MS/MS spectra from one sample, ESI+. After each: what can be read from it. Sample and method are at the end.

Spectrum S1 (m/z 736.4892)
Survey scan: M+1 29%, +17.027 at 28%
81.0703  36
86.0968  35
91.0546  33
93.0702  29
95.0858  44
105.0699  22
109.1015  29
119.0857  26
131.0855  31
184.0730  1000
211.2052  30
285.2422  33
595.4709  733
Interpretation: Ion formula C41H71NO8P+; adduct and structure open. (p = 1.00). It comes off at 490 s. Collision energy 25.
Annotated peaks: 184.0730: C5H15NO4P+ | 95.0858: C7H11+

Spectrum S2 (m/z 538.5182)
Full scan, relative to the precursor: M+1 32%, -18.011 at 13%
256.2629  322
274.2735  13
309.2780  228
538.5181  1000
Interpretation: Ion formula C34H68NO3+; adduct and structure open. (p = 0.99). It comes off at 497 s. Collision energy 25.
Structure candidates for C34H67NO3 [M+H]+, most likely first: 0.13 CCCCCCCCC=CCCCCCCCC(=O)OCCN(CCO)CCCCCCCCCCCC (in silico) | 0.87 something else
Annotated peaks: 538.5181: C34H68NO3+ (precursor) | 309.2780: C20H37O2+ | 274.2735: C16H36NO2+ | 256.2629: C16H34NO+

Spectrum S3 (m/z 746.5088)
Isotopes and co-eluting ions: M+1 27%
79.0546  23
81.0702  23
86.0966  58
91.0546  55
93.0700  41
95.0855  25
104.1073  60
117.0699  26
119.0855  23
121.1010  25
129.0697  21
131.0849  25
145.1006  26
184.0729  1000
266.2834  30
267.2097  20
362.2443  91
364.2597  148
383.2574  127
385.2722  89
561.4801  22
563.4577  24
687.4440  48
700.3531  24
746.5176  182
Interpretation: Precursor ion composition C43H73NO7P+; no structure assigned. It comes off at 466 s. Collision energy 25.
Annotated peaks: 746.5176: C43H73NO7P+ (precursor) | 385.2722: C18H42O6P+ | 383.2574: C25H35O3+ | 184.0729: C5H15NO4P+ | 104.1073: C5H14NO+ | 93.0700: C7H9+ | 91.0546: C7H7+ | 86.0966: C5H12N+

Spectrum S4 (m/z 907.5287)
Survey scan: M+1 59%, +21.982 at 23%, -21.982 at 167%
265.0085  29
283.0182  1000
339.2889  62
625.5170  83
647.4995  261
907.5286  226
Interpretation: Likely formula C47H81O13P ([M+Na]+, ion C47H81NaO13P+). (p = 0.98). It comes off at 501 s. Collision energy 25.
Annotated peaks: 907.5286: C47H81NaO13P+ (precursor) | 339.2889: C21H39O3+ | 283.0182: C6H13NaO9P+

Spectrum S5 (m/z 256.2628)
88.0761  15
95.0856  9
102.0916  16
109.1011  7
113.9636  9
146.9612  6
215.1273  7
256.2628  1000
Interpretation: Likely formula C16H33NO ([M+H]+, ion C16H34NO+). (p = 0.94). It comes off at 483 s. Collision energy 25.
Structure candidates for C16H33NO [M+H]+, most likely first: 0.31 Palmitamide, CCCCCCCCCCCCCCCC(N)=O | 0.69 something else
Annotated peaks: 256.2628: C16H34NO+ (precursor) | 109.1011: C8H13+ | 102.0916: C5H12NO+ | 95.0856: C7H11+ | 88.0761: C4H10NO+

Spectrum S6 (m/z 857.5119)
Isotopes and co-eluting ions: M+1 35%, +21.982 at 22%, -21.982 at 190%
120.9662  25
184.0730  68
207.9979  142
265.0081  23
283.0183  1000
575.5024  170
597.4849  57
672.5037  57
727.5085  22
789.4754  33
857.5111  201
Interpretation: Likely formula C43H79O13P ([M+Na]+, ion C43H79NaO13P+). (p = 0.93). It comes off at 492 s. Collision energy 25.
Annotated peaks: 857.5111: C43H79NaO13P+ (precursor) | 283.0183: C6H13NaO9P+

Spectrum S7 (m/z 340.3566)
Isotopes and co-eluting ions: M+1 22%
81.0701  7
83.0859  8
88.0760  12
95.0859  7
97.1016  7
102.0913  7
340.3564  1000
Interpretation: Ion formula C22H46NO+; adduct and structure open. (p = 0.96). It comes off at 468 s. Collision energy 25.
Annotated peaks: 340.3564: C22H46NO+ (precursor) | 102.0913: C5H12NO+ | 97.1016: C7H13+ | 95.0859: C7H11+ | 88.0760: C4H10NO+ | 83.0859: C6H11+ | 81.0701: C6H9+

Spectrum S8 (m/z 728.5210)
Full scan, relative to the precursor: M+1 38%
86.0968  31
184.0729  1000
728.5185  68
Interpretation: Level 3: PC 32:3 | C40H74NO8P | [M+H]+. It comes off at 499 s. Collision energy 25.
Annotated peaks: 728.5185: C40H75NO8P+ (precursor) | 184.0729: C5H15NO4P+

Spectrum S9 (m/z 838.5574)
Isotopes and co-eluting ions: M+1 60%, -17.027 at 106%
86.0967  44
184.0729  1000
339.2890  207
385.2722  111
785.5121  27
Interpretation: Likely formula C46H80NO10P ([M+H]+, ion C46H81NO10P+). (p = 0.93). It comes off at 465 s. Collision energy 25.
Annotated peaks: 385.2722: C18H42O6P+ | 339.2890: C21H39O3+ | 184.0729: C5H15NO4P+ | 86.0967: C5H12N+

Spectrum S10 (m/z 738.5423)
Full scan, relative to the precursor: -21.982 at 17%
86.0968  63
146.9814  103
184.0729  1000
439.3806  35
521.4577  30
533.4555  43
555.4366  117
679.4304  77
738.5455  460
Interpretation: Likely formula C42H76NO7P ([M+H]+, ion C42H77NO7P+). Class: Glycerophospholipids. (p = 0.94). It comes off at 463 s. Collision energy 25.
Annotated peaks: 738.5455: C42H77NO7P+ (precursor) | 533.4555: C34H61O4+ | 184.0729: C5H15NO4P+ | 86.0968: C5H12N+

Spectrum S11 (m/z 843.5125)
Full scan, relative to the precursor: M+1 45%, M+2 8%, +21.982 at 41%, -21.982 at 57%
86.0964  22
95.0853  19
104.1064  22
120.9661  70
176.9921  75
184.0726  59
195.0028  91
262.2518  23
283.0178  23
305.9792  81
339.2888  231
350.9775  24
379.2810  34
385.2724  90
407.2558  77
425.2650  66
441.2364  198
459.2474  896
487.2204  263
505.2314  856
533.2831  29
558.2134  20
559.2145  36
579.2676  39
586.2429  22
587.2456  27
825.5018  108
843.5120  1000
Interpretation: Likely formula C46H77O10P ([M+Na]+, ion C46H77NaO10P+). Class: Glycerophospholipids. (p = 0.93). It comes off at 464 s. Collision energy 25.
Annotated peaks: 843.5120: C46H77NaO10P+ (precursor) | 505.2314: C25H39NaO7P+ | 459.2474: C21H41NaO7P+ | 339.2888: C21H39O3+ | 195.0028: C3H9NaO6P+ | 176.9921: C3H7NaO5P+

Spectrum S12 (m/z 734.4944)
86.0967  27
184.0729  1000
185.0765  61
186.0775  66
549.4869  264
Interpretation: Likely formula C38H72NO10P ([M+H]+, ion C38H73NO10P+). Class: Glycerophospholipids. (p = 0.99). It comes off at 495 s. Collision energy 25.
Annotated peaks: 549.4869: C35H65O4+ | 184.0729: C5H15NO4P+

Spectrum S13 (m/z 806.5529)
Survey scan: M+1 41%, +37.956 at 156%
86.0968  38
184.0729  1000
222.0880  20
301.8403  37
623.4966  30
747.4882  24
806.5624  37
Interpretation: Ion formula C42H81NO11P+; adduct and structure open. (p = 0.96). It comes off at 455 s. Collision energy 25.
Annotated peaks: 806.5624: C42H81NO11P+ (precursor) | 184.0729: C5H15NO4P+

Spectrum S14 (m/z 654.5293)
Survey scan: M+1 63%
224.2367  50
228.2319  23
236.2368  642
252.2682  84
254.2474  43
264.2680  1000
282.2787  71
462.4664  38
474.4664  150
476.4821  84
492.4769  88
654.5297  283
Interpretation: Ion formula C38H72NO7+; adduct and structure open. (p = 0.99). It comes off at 499 s. Collision energy 25.
Annotated peaks: 654.5297: C38H72NO7+ (precursor) | 492.4769: C32H62NO2+ | 476.4821: C32H62NO+ | 474.4664: C32H60NO+ | 282.2787: C18H36NO+ | 264.2680: C18H34N+ | 254.2474: C16H32NO+ | 252.2682: C17H34N+ | 236.2368: C16H30N+ | 224.2367: C15H30N+

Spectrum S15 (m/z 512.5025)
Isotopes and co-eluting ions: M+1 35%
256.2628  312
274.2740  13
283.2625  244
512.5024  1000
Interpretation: Ion formula C32H66NO3+; adduct and structure open. (p = 0.99). It comes off at 484 s. Collision energy 25.
Structure candidates for C32H65NO3 [M+H]+, most likely first: 0.11 2-[dodecyl(2-hydroxyethyl)amino]ethyl hexadecanoate, CCCCCCCCCCCCCCCC(=O)OCCN(CCO)CCCCCCCCCCCC | 0.89 something else
Annotated peaks: 512.5024: C32H66NO3+ (precursor) | 283.2625: C18H35O2+ | 274.2740: C16H36NO2+ | 256.2628: C16H34NO+

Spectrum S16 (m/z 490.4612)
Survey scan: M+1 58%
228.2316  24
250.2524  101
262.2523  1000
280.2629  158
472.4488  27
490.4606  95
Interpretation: Ion formula C32H60NO2+; adduct and structure open. (p = 0.96). It comes off at 496 s. Collision energy 25.
Annotated peaks: 490.4606: C32H60NO2+ (precursor) | 280.2629: C18H34NO+ | 262.2523: C18H32N+ | 250.2524: C17H32N+

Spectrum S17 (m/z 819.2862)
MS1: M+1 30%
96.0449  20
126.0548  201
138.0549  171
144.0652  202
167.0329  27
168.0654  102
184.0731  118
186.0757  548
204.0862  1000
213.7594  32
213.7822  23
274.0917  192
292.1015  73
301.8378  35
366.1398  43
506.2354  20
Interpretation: Ion formula C31H51N2O23+; adduct and structure open. (p = 0.95). It comes off at 456 s. Collision energy 25.
Annotated peaks: 366.1398: C14H24NO10+ | 274.0917: C11H16NO7+ | 204.0862: C8H14NO5+ | 186.0757: C8H12NO4+ | 184.0731: C9H12O4+• | 168.0654: C8H10NO3+ | 144.0652: C6H10NO3+ | 138.0549: C7H8NO2+ | 126.0548: C6H8NO2+

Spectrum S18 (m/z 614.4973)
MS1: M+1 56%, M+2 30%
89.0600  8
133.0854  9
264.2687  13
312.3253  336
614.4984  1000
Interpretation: Formula C35H67NO7 ([M+H]+), rings plus double bonds: 3. No structure assigned. It comes off at 474 s. Collision energy 25.
Annotated peaks: 614.4984: C35H68NO7+ (precursor) | 312.3253: C20H42NO+

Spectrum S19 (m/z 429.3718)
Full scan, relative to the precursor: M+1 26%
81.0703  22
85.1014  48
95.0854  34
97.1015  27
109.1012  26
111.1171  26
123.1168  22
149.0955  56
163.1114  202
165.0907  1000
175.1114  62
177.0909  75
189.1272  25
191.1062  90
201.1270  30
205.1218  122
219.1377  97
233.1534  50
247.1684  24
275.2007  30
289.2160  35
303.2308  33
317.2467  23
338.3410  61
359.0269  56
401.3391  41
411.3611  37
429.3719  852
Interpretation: Ion formula C29H49O2+; adduct and structure open. Class: Prenol lipids. (p = 0.98). It comes off at 463 s. Collision energy 25.
Annotated peaks: 429.3719: C29H49O2+ (precursor) | 233.1534: C15H21O2+ | 219.1377: C14H19O2+ | 205.1218: C13H17O2+ | 191.1062: C12H15O2+ | 177.0909: C11H13O2+ | 175.1114: C12H15O+ | 165.0907: C10H13O2+ | 163.1114: C11H15O+ | 149.0955: C10H13O+ | 85.1014: C6H13+

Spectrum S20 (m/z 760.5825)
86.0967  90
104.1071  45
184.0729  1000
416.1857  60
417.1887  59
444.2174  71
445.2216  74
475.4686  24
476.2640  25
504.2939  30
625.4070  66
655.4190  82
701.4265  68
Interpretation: Likely formula C42H82NO8P ([M+H]+, ion C42H83NO8P+). (p = 0.93). It comes off at 468 s. Collision energy 25.
Annotated peaks: 184.0729: C5H15NO4P+ | 104.1071: C5H14NO+ | 86.0967: C5H12N+

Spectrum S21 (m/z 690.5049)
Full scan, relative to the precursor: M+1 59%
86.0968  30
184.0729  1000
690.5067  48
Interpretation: PC 29:1, C37H72NO8P, [M+H]+; phosphatidylcholine by its class-specific fragments. Sum composition; the individual chains are not resolved. It comes off at 476 s. Collision energy 25.
Annotated peaks: 690.5067: C37H73NO8P+ (precursor) | 184.0729: C5H15NO4P+

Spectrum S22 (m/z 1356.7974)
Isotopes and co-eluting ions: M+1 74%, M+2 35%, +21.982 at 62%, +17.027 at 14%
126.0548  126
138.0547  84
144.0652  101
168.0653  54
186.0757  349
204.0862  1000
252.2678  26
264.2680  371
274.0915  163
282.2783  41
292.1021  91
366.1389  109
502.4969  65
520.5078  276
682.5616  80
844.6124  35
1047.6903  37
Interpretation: Likely formula C65H117N3O26 ([M+H]+, ion C65H118N3O26+). (p = 0.97). It comes off at 458 s. Collision energy 25.
Structure candidates for C65H117N3O26 [M+H]+, most likely first: 0.47 GM2 d18:1/16:0, CCCCCCCCCCCCCC=CC(O)C(COC1OC(CO)C(OC2OC(CO)C(OC3OC(CO)C(O)C(O)C3NC(C)=O)C(OC3(C(=O)O)CC(O)C(NC(C)=O)C(C(O)C(O)CO)O3)C2O)C(O)C1O)NC(=O)CCCCCCCCCCCCCCC | 0.04 GM2 d20:1/14:0, CCCCCCCCCCCCCCCC=CC(O)C(COC1OC(CO)C(OC2OC(CO)C(OC3OC(CO)C(O)C(O)C3NC(C)=O)C(OC3(C(=O)O)CC(O)C(NC(C)=O)C(C(O)C(O)CO)O3)C2O)C(O)C1O)NC(=O)CCCCCCCCCCCCC | 0.04 CCCCCCCCCCCCCC=CC(O)C(COC1OC(CO)C(OC2OC(CO)C(OC3OC(COC4(C(=O)O)CC(O)C(NC(C)=O)C(C(O)C(O)CO)O4)C(O)C(O)C3NC(C)=O)C(O)C2O)C(O)C1O)NC(=O)CCCCCCCCCCCCCCC | 0.45 something else
Annotated peaks: 366.1389: C14H24NO10+ | 292.1021: C11H18NO8+ | 274.0915: C11H16NO7+ | 264.2680: C18H34N+ | 204.0862: C8H14NO5+ | 186.0757: C8H12NO4+ | 168.0653: C8H10NO3+ | 144.0652: C6H10NO3+ | 138.0547: C7H8NO2+ | 126.0548: C6H8NO2+

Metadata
Organism: Homo sapiens
Instrument: ABI Sciex 6600 TripleTOF
Study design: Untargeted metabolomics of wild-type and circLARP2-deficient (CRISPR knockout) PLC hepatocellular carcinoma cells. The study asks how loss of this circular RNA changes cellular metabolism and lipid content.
Material: Cultured cells
Genotype: circLARP2 knockout
Strain: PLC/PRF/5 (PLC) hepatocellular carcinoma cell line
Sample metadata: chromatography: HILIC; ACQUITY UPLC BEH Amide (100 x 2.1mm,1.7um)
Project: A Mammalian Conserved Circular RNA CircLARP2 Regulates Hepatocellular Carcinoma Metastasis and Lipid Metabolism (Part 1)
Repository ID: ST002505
